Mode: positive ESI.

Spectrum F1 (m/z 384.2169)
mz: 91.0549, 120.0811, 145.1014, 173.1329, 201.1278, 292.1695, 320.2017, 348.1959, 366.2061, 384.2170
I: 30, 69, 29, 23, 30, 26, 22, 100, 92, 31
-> Ion formula C23H30NO4+; adduct and structure open. It comes off at 3.3 min.
Peaks: m/z 91.0549 C7H7+ | m/z 120.0811 C8H10N+ | m/z 145.1014 C11H13+ | m/z 173.1329 C13H17+ | m/z 201.1278 C14H17O+ | m/z 292.1695 C20H22NO+ | m/z 320.2017 C22H26NO+ | m/z 348.1959 C23H26NO2+ | m/z 366.2061 C23H28NO3+ | m/z 384.2170 C23H30NO4+ precursor

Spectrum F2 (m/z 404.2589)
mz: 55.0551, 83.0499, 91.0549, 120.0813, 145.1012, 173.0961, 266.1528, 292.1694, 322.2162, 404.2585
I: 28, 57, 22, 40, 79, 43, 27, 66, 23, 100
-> Ion formula C27H34NO2+; adduct and structure open. It comes off at 3.3 min.
Peaks: m/z 55.0551 C4H7+ | m/z 83.0499 C5H7O+ | m/z 91.0549 C7H7+ | m/z 120.0813 C8H10N+ | m/z 145.1012 C11H13+ | m/z 173.0961 C12H13O+ | m/z 266.1528 C18H20NO+ | m/z 292.1694 C20H22NO+ | m/z 322.2162 C22H28NO+ | m/z 404.2585 C27H34NO2+ precursor

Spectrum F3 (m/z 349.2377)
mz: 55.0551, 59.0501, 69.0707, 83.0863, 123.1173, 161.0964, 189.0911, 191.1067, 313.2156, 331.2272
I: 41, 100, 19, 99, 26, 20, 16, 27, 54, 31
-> Ion C21H33O4+, likely [M+H]+ of C21H32O4; structure open. It comes off at 3.1 min.
Peaks: m/z 55.0551 C4H7+ | m/z 59.0501 C3H7O+ | m/z 69.0707 C5H9+ | m/z 83.0863 C6H11+ | m/z 123.1173 C9H15+ | m/z 161.0964 C11H13O+ | m/z 189.0911 C12H13O2+ | m/z 191.1067 C12H15O2+ | m/z 313.2156 C21H29O2+ | m/z 331.2272 C21H31O3+

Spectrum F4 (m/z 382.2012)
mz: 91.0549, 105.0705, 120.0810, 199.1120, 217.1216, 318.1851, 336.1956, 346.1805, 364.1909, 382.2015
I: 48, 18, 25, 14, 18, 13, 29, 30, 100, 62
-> Ion formula C23H28NO4+; adduct and structure open. It comes off at 3.2 min.
Peaks: m/z 91.0549 C7H7+ | m/z 105.0705 C8H9+ | m/z 120.0810 C8H10N+ | m/z 199.1120 C14H15O+ | m/z 217.1216 C14H17O2+ | m/z 318.1851 C22H24NO+ | m/z 336.1956 C22H26NO2+ | m/z 346.1805 C23H24NO2+ | m/z 364.1909 C23H26NO3+ | m/z 382.2015 C23H28NO4+ precursor

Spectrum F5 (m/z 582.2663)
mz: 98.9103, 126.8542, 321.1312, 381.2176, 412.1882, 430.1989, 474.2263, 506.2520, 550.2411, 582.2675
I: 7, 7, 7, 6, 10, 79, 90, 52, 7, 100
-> Not annotated. It comes off at 3.3 min.

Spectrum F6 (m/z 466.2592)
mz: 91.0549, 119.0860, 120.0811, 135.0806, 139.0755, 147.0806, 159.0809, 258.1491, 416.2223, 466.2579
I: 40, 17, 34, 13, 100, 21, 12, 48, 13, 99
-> Ion formula C28H36NO5+; adduct and structure open. It comes off at 3.6 min.
Peaks: m/z 91.0549 C7H7+ | m/z 119.0860 C9H11+ | m/z 120.0811 C8H10N+ | m/z 135.0806 C9H11O+ | m/z 139.0755 C8H11O2+ | m/z 147.0806 C10H11O+ | m/z 159.0809 C11H11O+ | m/z 258.1491 C16H20NO2+ | m/z 416.2223 C27H30NO3+ | m/z 466.2579 C28H36NO5+ precursor

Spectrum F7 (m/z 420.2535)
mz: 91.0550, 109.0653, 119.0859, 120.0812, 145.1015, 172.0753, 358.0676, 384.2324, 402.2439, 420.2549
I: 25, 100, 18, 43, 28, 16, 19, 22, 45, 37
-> Ion formula C27H34NO3+; adduct and structure open. It comes off at 3.2 min.
Peaks: m/z 91.0550 C7H7+ | m/z 109.0653 C7H9O+ | m/z 119.0859 C9H11+ | m/z 120.0812 C8H10N+ | m/z 145.1015 C11H13+ | m/z 172.0753 C11H10NO+ | m/z 384.2324 C27H30NO+ | m/z 402.2439 C27H32NO2+ | m/z 420.2549 C27H34NO3+ precursor

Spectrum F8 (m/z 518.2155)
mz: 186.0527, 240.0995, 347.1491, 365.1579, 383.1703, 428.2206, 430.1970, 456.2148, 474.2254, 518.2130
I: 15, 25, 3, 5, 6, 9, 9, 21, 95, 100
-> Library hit: Cytochalasine; C28H33NO7; [M+Na]+; N1=C(O)C23OC(=O)OC=CC(C)(O)C(=O)C(C)CC=CC2C2OC2(C)C(C)C3C1Cc1ccccc1. It comes off at 3.2 min.
Peaks: m/z 240.0995 C13H15NNaO2+ | m/z 456.2148 C27H31NNaO4+ | m/z 474.2254 C27H33NNaO5+ | m/z 518.2130 C28H33NNaO7+ precursor

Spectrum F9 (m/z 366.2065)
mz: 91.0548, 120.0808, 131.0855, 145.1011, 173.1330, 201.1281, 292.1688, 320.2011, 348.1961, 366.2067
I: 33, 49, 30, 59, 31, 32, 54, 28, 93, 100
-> Ion formula C23H28NO3+; adduct and structure open. It comes off at 3.5 min.
Peaks: m/z 91.0548 C7H7+ | m/z 120.0808 C8H10N+ | m/z 131.0855 C10H11+ | m/z 145.1011 C11H13+ | m/z 173.1330 C13H17+ | m/z 201.1281 C14H17O+ | m/z 292.1688 C20H22NO+ | m/z 320.2011 C22H26NO+ | m/z 348.1961 C23H26NO2+ | m/z 366.2067 C23H28NO3+ precursor

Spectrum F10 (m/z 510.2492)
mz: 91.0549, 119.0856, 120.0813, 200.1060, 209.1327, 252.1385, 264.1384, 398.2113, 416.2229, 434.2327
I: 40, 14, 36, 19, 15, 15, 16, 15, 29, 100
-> Ion formula C29H36NO7+; adduct and structure open. It comes off at 3.4 min.
Peaks: m/z 91.0549 C7H7+ | m/z 119.0856 C9H11+ | m/z 120.0813 C8H10N+ | m/z 209.1327 C16H17+ | m/z 252.1385 C17H18NO+ | m/z 264.1384 C18H18NO+ | m/z 398.2113 C27H28NO2+ | m/z 416.2229 C27H30NO3+ | m/z 434.2327 C27H32NO4+

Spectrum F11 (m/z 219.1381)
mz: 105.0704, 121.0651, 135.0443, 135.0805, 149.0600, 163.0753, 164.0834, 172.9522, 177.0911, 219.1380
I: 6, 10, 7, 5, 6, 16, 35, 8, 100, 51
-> Ion formula C14H19O2+; adduct and structure open. It comes off at 3.2 min.
Candidates for C14H18O2 [M+H]+, with the chance of each: 2,2,7,7-tetramethyl-3,6-dihydrofuro[3,2-g][1]benzofuran, CC1(C)Cc2ccc3c(c2O1)OC(C)(C)C3 0.23 | 2,2-dimethyl-7-(2-methylprop-2-enoxy)-3H-1-benzofuran, C=C(C)COc1cccc2c1OC(C)(C)C2 0.17 | not listed 0.60
Peaks: m/z 105.0704 C8H9+ | m/z 121.0651 C8H9O+ | m/z 135.0443 C8H7O2+ | m/z 135.0805 C9H11O+ | m/z 149.0600 C9H9O2+ | m/z 163.0753 C10H11O2+ | m/z 164.0834 C10H12O2+• | m/z 177.0911 C11H13O2+ | m/z 219.1380 C14H19O2+ precursor

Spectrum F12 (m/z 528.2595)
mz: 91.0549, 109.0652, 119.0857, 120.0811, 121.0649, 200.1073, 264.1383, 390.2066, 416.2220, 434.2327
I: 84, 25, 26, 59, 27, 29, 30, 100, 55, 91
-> Ion C29H38NO8+, likely [M+H]+ of C29H37NO8; structure open. It comes off at 3.2 min.
Candidates for C29H37NO8 [M+H]+, with the chance of each: COC(=O)OC12C(=O)NC(Cc3ccccc3)C1C(C)C1(C)OC1C2C=CCC(C)C(=O)C(C)(O)CC=O 0.15 | Cytochalasin Z19, C=C1C(C)C2C(Cc3ccccc3)NC(=O)C2(OC(=O)OC)C(C=CCC(C)C(=O)C(C)(O)CC=O)C1O 0.06 | not listed 0.79
Peaks: m/z 91.0549 C7H7+ | m/z 109.0652 C7H9O+ | m/z 119.0857 C9H11+ | m/z 120.0811 C8H10N+ | m/z 121.0649 C8H9O+ | m/z 200.1073 C13H14NO+ | m/z 264.1383 C18H18NO+ | m/z 390.2066 C25H28NO3+ | m/z 416.2220 C27H30NO3+ | m/z 434.2327 C27H32NO4+

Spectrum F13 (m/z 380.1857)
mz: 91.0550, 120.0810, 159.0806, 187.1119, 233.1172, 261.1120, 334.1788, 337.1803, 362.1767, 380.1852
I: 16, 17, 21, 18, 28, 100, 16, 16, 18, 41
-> Ion formula C23H26NO4+; adduct and structure open. It comes off at 3.1 min.
Peaks: m/z 91.0550 C7H7+ | m/z 120.0810 C8H10N+ | m/z 159.0806 C11H11O+ | m/z 187.1119 C13H15O+ | m/z 233.1172 C14H17O3+ | m/z 261.1120 C15H17O4+ | m/z 334.1788 C22H24NO2+ | m/z 337.1803 C22H25O3+ | m/z 362.1767 C23H24NO3+ | m/z 380.1852 C23H26NO4+ precursor

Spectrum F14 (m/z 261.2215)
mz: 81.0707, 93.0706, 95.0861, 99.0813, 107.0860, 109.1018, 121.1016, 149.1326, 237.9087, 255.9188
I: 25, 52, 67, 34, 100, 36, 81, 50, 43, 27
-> Ion formula C18H29O+; adduct and structure open. It comes off at 3.6 min.
Peaks: m/z 81.0707 C6H9+ | m/z 93.0706 C7H9+ | m/z 95.0861 C7H11+ | m/z 99.0813 C6H11O+ | m/z 107.0860 C8H11+ | m/z 109.1018 C8H13+ | m/z 121.1016 C9H13+ | m/z 149.1326 C11H17+

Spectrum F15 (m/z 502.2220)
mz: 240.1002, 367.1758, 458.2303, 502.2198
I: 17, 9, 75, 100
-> Ion C28H33NNaO6+, likely [M+Na]+ of C28H33NO6; structure open. It comes off at 3.6 min.
Candidates for C28H33NO6 [M+Na]+, with the chance of each: CC1C=COC(=O)OC23C(O)=NC(Cc4ccccc4)C2C(C)C2(C)OC2C3C=CCC(C)C1=O 0.09 | CC1=C(C)C2C(Cc3ccccc3)NC(=O)C23OC(=O)OC=CC(C)C(=O)C(C)CC=CC3C1O (in silico) 0.03 | not listed 0.88
Peaks: m/z 240.1002 C13H15NNaO2+ | m/z 367.1758 C20H26NNaO4+• | m/z 458.2303 C27H33NNaO4+ | m/z 502.2198 C28H33NNaO6+ precursor

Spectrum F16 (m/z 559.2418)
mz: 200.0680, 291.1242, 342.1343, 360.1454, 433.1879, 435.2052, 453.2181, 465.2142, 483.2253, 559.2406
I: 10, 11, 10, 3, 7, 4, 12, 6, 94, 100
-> Ion formula C30H36N2NaO7+; adduct and structure open. Another ion of the same compound would help confirm this. It comes off at 3.5 min.
Peaks: m/z 200.0680 C10H11NNaO2+ | m/z 291.1242 C16H19O5+ | m/z 465.2142 C28H30N2NaO3+ | m/z 483.2253 C28H32N2NaO4+ | m/z 559.2406 C30H36N2NaO7+ precursor

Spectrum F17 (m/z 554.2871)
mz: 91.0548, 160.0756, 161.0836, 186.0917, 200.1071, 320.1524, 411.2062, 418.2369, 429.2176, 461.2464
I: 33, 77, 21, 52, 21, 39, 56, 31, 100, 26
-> Ion formula C30H40N3O7+; adduct and structure open. It comes off at 3.5 min.
Peaks: m/z 91.0548 C7H7+ | m/z 160.0756 C10H10NO+ | m/z 161.0836 C10H11NO+• | m/z 186.0917 C12H12NO+ | m/z 200.1071 C13H14NO+ | m/z 411.2062 C27H27N2O2+ | m/z 429.2176 C27H29N2O3+ | m/z 461.2464 C28H33N2O4+

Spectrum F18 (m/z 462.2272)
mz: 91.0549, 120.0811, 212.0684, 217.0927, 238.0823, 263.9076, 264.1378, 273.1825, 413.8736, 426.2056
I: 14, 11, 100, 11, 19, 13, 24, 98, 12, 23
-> Ion formula C26H33NNaO5+; adduct and structure open. Another ion of the same compound would help confirm this. It comes off at 3.6 min.
Peaks: m/z 91.0549 C7H7+ | m/z 120.0811 C8H10N+ | m/z 212.0684 C11H11NNaO2+ | m/z 273.1825 C16H26NaO2+

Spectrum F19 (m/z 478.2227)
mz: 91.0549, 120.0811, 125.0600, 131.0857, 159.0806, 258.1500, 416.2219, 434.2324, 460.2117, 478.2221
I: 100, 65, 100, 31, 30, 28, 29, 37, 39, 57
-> Ion formula C28H32NO6+; adduct and structure open. It comes off at 3.4 min.
Peaks: m/z 91.0549 C7H7+ | m/z 120.0811 C8H10N+ | m/z 125.0600 C7H9O2+ | m/z 131.0857 C10H11+ | m/z 159.0806 C11H11O+ | m/z 258.1500 C16H20NO2+ | m/z 416.2219 C27H30NO3+ | m/z 434.2324 C27H32NO4+ | m/z 460.2117 C28H30NO5+ | m/z 478.2221 C28H32NO6+ precursor

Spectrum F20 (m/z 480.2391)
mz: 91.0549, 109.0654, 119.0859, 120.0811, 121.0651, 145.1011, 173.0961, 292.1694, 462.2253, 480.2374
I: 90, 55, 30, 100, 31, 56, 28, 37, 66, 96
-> Ion formula C28H34NO6+; adduct and structure open. It comes off at 3.5 min.
Peaks: m/z 91.0549 C7H7+ | m/z 109.0654 C7H9O+ | m/z 119.0859 C9H11+ | m/z 120.0811 C8H10N+ | m/z 121.0651 C8H9O+ | m/z 145.1011 C11H13+ | m/z 173.0961 C12H13O+ | m/z 292.1694 C20H22NO+ | m/z 462.2253 C28H32NO5+ | m/z 480.2374 C28H34NO6+ precursor

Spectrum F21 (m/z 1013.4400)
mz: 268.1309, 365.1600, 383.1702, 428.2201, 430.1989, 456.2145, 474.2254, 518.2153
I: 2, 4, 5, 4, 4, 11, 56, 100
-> Ion formula C56H66N2NaO14+; adduct and structure open. It comes off at 3.4 min.
Peaks: m/z 456.2145 C27H31NNaO4+

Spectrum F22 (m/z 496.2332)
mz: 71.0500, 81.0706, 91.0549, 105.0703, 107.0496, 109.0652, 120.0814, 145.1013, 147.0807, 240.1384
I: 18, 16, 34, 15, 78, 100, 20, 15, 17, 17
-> Ion formula C28H34NO7+; adduct and structure open. It comes off at 3.3 min.
Peaks: m/z 71.0500 C4H7O+ | m/z 81.0706 C6H9+ | m/z 91.0549 C7H7+ | m/z 105.0703 C8H9+ | m/z 107.0496 C7H7O+ | m/z 109.0652 C7H9O+ | m/z 120.0814 C8H10N+ | m/z 145.1013 C11H13+ | m/z 147.0807 C10H11O+ | m/z 240.1384 C16H18NO+

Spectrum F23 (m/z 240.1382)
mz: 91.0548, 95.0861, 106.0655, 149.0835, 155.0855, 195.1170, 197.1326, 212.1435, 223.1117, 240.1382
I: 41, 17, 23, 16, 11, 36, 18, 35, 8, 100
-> Best ion formula, uncertain: C16H18NO+. It comes off at 3.2 min.
Peaks: m/z 91.0548 C7H7+ | m/z 95.0861 C7H11+ | m/z 106.0655 C7H8N+ | m/z 149.0835 C9H11NO+• | m/z 155.0855 C12H11+ | m/z 195.1170 C15H15+ | m/z 197.1326 C15H17+ | m/z 212.1435 C15H18N+ | m/z 223.1117 C16H15O+ | m/z 240.1382 C16H18NO+ precursor

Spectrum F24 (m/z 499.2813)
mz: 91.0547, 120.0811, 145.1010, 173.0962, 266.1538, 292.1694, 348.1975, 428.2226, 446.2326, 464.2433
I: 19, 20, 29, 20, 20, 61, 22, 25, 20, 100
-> Ion C28H39N2O6+, likely [M+NH4]+ of C28H35NO6; structure open. It comes off at 3.4 min.
Peaks: m/z 91.0547 C7H7+ | m/z 120.0811 C8H10N+ | m/z 145.1010 C11H13+ | m/z 173.0962 C12H13O+ | m/z 266.1538 C18H20NO+ | m/z 292.1694 C20H22NO+ | m/z 348.1975 C23H26NO2+ | m/z 428.2226 C28H30NO3+ | m/z 446.2326 C28H32NO4+ | m/z 464.2433 C28H34NO5+

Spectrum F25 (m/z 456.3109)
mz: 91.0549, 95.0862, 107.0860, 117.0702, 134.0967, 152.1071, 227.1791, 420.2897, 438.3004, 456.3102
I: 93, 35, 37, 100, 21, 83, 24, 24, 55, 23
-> Ion formula C28H42NO4+; adduct and structure open. It comes off at 3.4 min.
Peaks: m/z 91.0549 C7H7+ | m/z 95.0862 C7H11+ | m/z 107.0860 C8H11+ | m/z 117.0702 C9H9+ | m/z 134.0967 C9H12N+ | m/z 152.1071 C9H14NO+ | m/z 227.1791 C17H23+ | m/z 420.2897 C28H38NO2+ | m/z 438.3004 C28H40NO3+ | m/z 456.3102 C28H42NO4+ precursor

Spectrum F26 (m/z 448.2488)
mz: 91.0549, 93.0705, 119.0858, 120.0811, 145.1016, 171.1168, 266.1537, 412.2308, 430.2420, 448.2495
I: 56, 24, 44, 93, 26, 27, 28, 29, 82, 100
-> Best ion formula, uncertain: C28H34NO4+. It comes off at 3.5 min.
Peaks: m/z 91.0549 C7H7+ | m/z 93.0705 C7H9+ | m/z 119.0858 C9H11+ | m/z 120.0811 C8H10N+ | m/z 145.1016 C11H13+ | m/z 171.1168 C13H15+ | m/z 266.1537 C18H20NO+ | m/z 412.2308 C28H30NO2+ | m/z 430.2420 C28H32NO3+ | m/z 448.2495 C28H34NO4+ precursor

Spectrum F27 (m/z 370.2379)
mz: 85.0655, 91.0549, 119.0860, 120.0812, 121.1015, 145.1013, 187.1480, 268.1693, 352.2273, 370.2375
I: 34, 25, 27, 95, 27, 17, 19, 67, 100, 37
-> Best ion formula, uncertain: C23H32NO3+. It comes off at 3.5 min.
Peaks: m/z 85.0655 C5H9O+ | m/z 91.0549 C7H7+ | m/z 119.0860 C9H11+ | m/z 120.0812 C8H10N+ | m/z 121.1015 C9H13+ | m/z 145.1013 C11H13+ | m/z 187.1480 C14H19+ | m/z 268.1693 C18H22NO+ | m/z 352.2273 C23H30NO2+ | m/z 370.2375 C23H32NO3+ precursor

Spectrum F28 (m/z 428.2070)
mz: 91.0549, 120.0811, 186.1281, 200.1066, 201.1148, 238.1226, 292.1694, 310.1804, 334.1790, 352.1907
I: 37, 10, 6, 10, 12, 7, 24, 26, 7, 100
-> Ion C24H30NO6+, likely [M+H]+ of C24H29NO6; structure open. It comes off at 3.2 min.
Peaks: m/z 91.0549 C7H7+ | m/z 120.0811 C8H10N+ | m/z 186.1281 C13H16N+ | m/z 200.1066 C13H14NO+ | m/z 201.1148 C13H15NO+• | m/z 238.1226 C16H16NO+ | m/z 292.1694 C20H22NO+ | m/z 310.1804 C20H24NO2+ | m/z 352.1907 C22H26NO3+

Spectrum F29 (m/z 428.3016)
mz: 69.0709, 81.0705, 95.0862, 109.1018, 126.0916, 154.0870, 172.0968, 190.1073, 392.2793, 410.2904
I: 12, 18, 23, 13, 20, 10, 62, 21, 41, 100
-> Ion formula C23H42NO6+; adduct and structure open. It comes off at 3.3 min.
Peaks: m/z 69.0709 C5H9+ | m/z 81.0705 C6H9+ | m/z 95.0862 C7H11+ | m/z 109.1018 C8H13+ | m/z 126.0916 C7H12NO+ | m/z 154.0870 C8H12NO2+ | m/z 172.0968 C8H14NO3+ | m/z 190.1073 C8H16NO4+ | m/z 392.2793 C23H38NO4+ | m/z 410.2904 C23H40NO5+

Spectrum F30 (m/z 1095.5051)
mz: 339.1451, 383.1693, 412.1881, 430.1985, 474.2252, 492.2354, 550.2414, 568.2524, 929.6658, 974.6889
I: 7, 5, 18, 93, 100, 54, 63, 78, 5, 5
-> Not annotated. It comes off at 3.3 min.

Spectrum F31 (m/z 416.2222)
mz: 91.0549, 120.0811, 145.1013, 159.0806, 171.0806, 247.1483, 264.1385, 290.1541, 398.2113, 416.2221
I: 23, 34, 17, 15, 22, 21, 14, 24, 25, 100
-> Ion formula C27H30NO3+; adduct and structure open. It comes off at 3.4 min.
Peaks: m/z 91.0549 C7H7+ | m/z 120.0811 C8H10N+ | m/z 145.1013 C11H13+ | m/z 159.0806 C11H11O+ | m/z 171.0806 C12H11O+ | m/z 247.1483 C19H19+ | m/z 264.1385 C18H18NO+ | m/z 290.1541 C20H20NO+ | m/z 398.2113 C27H28NO2+ | m/z 416.2221 C27H30NO3+ precursor

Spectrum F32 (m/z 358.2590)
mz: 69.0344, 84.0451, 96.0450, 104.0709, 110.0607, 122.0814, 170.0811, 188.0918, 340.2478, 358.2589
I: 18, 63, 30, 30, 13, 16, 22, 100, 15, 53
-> Ion formula C19H36NO5+; adduct and structure open. It comes off at 3.6 min.
Peaks: m/z 69.0344 C4H5O+ | m/z 84.0451 C4H6NO+ | m/z 96.0450 C5H6NO+ | m/z 104.0709 C4H10NO2+ | m/z 110.0607 C6H8NO+ | m/z 122.0814 C4H12NO3+ | m/z 170.0811 C8H12NO3+ | m/z 188.0918 C8H14NO4+ | m/z 340.2478 C19H34NO4+ | m/z 358.2589 C19H36NO5+ precursor

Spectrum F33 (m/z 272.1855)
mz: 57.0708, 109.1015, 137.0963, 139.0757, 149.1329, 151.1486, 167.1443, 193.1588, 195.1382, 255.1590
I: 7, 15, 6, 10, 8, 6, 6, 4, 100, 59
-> Ion formula C14H26NO4+; adduct and structure open. It comes off at 3.1 min.
Peaks: m/z 57.0708 C4H9+ | m/z 109.1015 C8H13+ | m/z 137.0963 C9H13O+ | m/z 139.0757 C8H11O2+ | m/z 149.1329 C11H17+ | m/z 151.1486 C11H19+ | m/z 167.1443 C11H19O+ | m/z 193.1588 C13H21O+ | m/z 195.1382 C12H19O2+ | m/z 255.1590 C14H23O4+

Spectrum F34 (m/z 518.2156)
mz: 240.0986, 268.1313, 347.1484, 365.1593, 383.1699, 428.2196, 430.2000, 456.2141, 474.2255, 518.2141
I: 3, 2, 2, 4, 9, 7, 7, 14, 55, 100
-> Ion formula C28H33NNaO7+; adduct and structure open. It comes off at 3.6 min.
Peaks: m/z 240.0986 C13H15NNaO2+ | m/z 268.1313 C15H19NNaO2+ | m/z 383.1699 C20H26NNaO5+• | m/z 428.2196 C26H31NNaO3+ | m/z 456.2141 C27H31NNaO4+ | m/z 474.2255 C27H33NNaO5+ | m/z 518.2141 C28H33NNaO7+ precursor

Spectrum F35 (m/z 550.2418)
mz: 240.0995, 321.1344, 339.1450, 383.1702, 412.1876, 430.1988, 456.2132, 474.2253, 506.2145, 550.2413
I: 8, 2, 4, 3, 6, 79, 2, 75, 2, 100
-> Ion C29H37NNaO8+, likely [M+Na]+ of C29H37NO8; structure open. It comes off at 3.1 min.
Candidates for C29H37NO8 [M+Na]+, with the chance of each: COC(=O)OC12C(=O)NC(Cc3ccccc3)C1C(C)C1(C)OC1C2C=CCC(C)C(=O)C(C)(O)CC=O 0.41 | Cytochalasin Z19, C=C1C(C)C2C(Cc3ccccc3)NC(=O)C2(OC(=O)OC)C(C=CCC(C)C(=O)C(C)(O)CC=O)C1O 0.09 | not listed 0.50
Peaks: m/z 240.0995 C13H15NNaO2+ | m/z 412.1876 C25H27NNaO3+ | m/z 430.1988 C25H29NNaO4+ | m/z 550.2413 C29H37NNaO8+ precursor

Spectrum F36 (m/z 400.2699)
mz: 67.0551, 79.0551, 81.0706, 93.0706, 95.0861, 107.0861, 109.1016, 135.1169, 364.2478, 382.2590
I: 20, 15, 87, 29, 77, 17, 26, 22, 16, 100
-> Best ion formula, uncertain: C21H38NO6+. It comes off at 3.1 min.
Candidates for C21H37NO6 [M+H]+, with the chance of each: CCCCCCC(=O)CCCCCCC=CC1OC(=O)C(N)(CO)C(O)C1O 0.08 | CC(C)=CCCC(C)=CCCC(C)=CC(=O)NCC(O)C(O)C(O)C(O)CO (in silico) 0.04 | not listed 0.88
Peaks: m/z 67.0551 C5H7+ | m/z 79.0551 C6H7+ | m/z 81.0706 C6H9+ | m/z 93.0706 C7H9+ | m/z 95.0861 C7H11+ | m/z 107.0861 C8H11+ | m/z 109.1016 C8H13+ | m/z 135.1169 C10H15+ | m/z 364.2478 C21H34NO4+ | m/z 382.2590 C21H36NO5+

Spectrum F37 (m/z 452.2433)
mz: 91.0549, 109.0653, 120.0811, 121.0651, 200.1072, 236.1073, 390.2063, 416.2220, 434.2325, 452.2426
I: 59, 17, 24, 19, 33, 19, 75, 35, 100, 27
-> Ion formula C27H34NO5+; adduct and structure open. It comes off at 3.4 min.
Peaks: m/z 91.0549 C7H7+ | m/z 109.0653 C7H9O+ | m/z 120.0811 C8H10N+ | m/z 121.0651 C8H9O+ | m/z 200.1072 C13H14NO+ | m/z 236.1073 C16H14NO+ | m/z 390.2063 C25H28NO3+ | m/z 416.2220 C27H30NO3+ | m/z 434.2325 C27H32NO4+ | m/z 452.2426 C27H34NO5+ precursor

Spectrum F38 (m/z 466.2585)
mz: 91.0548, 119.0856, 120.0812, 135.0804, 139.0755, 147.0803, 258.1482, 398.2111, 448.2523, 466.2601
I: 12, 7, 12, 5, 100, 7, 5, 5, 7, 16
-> Ion formula C28H36NO5+; adduct and structure open. It comes off at 3.2 min.
Peaks: m/z 91.0548 C7H7+ | m/z 119.0856 C9H11+ | m/z 120.0812 C8H10N+ | m/z 135.0804 C9H11O+ | m/z 139.0755 C8H11O2+ | m/z 147.0803 C10H11O+ | m/z 258.1482 C16H20NO2+ | m/z 398.2111 C27H28NO2+ | m/z 448.2523 C28H34NO4+ | m/z 466.2601 C28H36NO5+ precursor

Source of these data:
Species: Solanum tuberosum
Mass spectrometer: Orbitrap
Extract: methanol with 1% acetic acid
Material: tuber skin (periderm)
Tags: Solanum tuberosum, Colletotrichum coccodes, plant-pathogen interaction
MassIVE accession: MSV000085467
